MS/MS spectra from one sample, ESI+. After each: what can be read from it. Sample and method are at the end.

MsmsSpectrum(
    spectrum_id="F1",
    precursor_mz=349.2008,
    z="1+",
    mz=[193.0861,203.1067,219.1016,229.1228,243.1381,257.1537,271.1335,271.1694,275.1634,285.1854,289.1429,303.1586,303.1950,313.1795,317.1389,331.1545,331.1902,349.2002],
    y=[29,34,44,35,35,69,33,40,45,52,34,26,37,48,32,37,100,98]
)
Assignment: Fragment formulas: 331.1902 C20H27O4+, 285.1854 C19H25O2+, 257.1537 C17H21O2+. Ion C20H29O5+, likely [M+H]+ of C20H28O5; structure open. Observed at 17.6 min.

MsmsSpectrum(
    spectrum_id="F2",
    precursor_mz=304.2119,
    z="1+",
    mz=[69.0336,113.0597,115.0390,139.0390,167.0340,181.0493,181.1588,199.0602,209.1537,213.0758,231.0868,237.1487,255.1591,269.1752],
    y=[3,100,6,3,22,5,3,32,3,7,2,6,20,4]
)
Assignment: The ion is C15H30NO5+. This ion alone may not settle the call. Observed at 17.5 min.

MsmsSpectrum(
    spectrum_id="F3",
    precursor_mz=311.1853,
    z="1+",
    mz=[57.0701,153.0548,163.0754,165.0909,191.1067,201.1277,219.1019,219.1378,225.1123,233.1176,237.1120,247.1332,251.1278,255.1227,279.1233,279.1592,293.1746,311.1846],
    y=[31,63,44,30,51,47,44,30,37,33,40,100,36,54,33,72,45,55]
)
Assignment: The ion is C17H27O5+. Observed at 17.4 min.

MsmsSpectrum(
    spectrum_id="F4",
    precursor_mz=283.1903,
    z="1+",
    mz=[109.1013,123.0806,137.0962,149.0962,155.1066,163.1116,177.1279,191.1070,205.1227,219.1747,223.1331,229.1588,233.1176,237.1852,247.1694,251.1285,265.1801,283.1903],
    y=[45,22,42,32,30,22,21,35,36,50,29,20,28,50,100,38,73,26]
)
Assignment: Fragments: 265.1801 C16H25O3+, 247.1694 C16H23O2+, 237.1852 C15H25O2+, 219.1747 C15H23O+. The ion is C16H27O4+. Observed at 17.4 min.

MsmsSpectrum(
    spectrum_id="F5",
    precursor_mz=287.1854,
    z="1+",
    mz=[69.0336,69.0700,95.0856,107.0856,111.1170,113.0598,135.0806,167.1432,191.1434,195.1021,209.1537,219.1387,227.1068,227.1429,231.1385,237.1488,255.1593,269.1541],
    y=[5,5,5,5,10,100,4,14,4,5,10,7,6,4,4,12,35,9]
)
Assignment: Fragments: 255.1593 C14H23O4+, 237.1488 C14H21O3+, 209.1537 C13H21O2+, 167.1432 C11H19O+, 113.0598 C6H9O2+, 111.1170 C8H15+. Ion C15H27O5+, likely [M+H]+ of C15H26O5; structure open. Observed at 17.5 min.

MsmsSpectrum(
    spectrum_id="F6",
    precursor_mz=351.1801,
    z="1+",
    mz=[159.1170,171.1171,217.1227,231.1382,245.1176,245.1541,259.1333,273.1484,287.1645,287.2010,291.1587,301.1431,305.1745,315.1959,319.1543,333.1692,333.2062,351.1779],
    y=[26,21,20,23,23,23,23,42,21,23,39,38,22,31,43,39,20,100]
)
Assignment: Unassigned. Observed at 17.6 min.

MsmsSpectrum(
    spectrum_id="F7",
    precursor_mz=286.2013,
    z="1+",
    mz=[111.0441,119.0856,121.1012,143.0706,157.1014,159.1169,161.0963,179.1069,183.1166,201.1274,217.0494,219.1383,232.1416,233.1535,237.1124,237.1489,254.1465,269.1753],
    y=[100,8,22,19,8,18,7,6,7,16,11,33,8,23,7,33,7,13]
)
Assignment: The ion is C15H28NO4+. Observed at 17.4 min.

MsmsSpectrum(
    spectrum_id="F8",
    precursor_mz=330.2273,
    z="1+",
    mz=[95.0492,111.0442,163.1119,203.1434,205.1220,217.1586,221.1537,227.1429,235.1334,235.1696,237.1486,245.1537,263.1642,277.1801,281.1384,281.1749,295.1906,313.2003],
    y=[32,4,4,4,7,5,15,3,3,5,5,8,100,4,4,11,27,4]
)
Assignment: Assigned ions: 295.1906 C17H27O4+, 263.1642 C16H23O3+, 95.0492 C6H7O+. The ion is C17H32NO5+. Observed at 17.6 min.

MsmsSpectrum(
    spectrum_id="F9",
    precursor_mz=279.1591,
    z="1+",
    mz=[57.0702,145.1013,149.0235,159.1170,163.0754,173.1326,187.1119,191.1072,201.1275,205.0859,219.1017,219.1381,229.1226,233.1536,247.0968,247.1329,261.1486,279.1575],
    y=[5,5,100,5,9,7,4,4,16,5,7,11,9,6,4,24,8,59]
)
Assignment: Unassigned. Observed at 17.4 min.

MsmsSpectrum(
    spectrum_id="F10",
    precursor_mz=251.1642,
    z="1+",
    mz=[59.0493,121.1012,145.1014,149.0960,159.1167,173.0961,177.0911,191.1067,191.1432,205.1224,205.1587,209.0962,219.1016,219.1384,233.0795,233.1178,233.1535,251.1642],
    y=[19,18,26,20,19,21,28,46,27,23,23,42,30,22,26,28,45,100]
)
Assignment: Ion C15H23O3+, likely [M+H]+ of C15H22O3; structure open. Observed at 17.6 min.

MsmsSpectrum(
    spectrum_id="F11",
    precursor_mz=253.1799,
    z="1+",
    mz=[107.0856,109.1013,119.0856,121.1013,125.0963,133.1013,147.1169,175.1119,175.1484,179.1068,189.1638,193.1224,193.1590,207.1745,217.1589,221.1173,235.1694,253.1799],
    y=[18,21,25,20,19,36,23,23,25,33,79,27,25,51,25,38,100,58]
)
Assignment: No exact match. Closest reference: Terrecyclic Acid, C=C1C(=O)CC2C3CCC(C(=O)O)C12CC3(C)C ([M+H]+ 249.1485), shifted by +4.0313 (+H4). Ion C15H25O3+, neutral C15H24O3. Likely change: four more hydrogens. The formula is firmer than the structure. Observed at 17.5 min.

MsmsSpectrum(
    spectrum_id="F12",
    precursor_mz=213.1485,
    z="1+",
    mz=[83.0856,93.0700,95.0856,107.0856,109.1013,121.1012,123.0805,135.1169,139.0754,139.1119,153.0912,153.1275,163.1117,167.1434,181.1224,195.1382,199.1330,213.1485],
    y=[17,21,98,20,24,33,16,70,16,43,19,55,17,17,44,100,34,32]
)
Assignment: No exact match. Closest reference: Methyl jasmonate, CCC=CCC1C(=O)CCC1CC(=O)OC ([M+H]+ 225.1485), shifted by -12.0000 (-C). Formula C12H20O3, [M+H]+. The link is tentative. Observed at 17.5 min.

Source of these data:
Listed for the study as a whole: Synechococcus, environmental samples
Mass spectrometer: Q Exactive HF
Preparation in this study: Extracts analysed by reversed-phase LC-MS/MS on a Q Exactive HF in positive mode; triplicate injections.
Study design: Interlaboratory comparison of LC-MS/MS analysis of marine dissolved organic matter (DOM) and an algae extract. Samples include an algae extract, a marine DOM sample, and mixtures of the two at different ratios, with QC mix and water blanks.
Sample: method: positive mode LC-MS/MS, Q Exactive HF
Dataset: DOM Interlab-LCMS 2021 - Lab24
Repository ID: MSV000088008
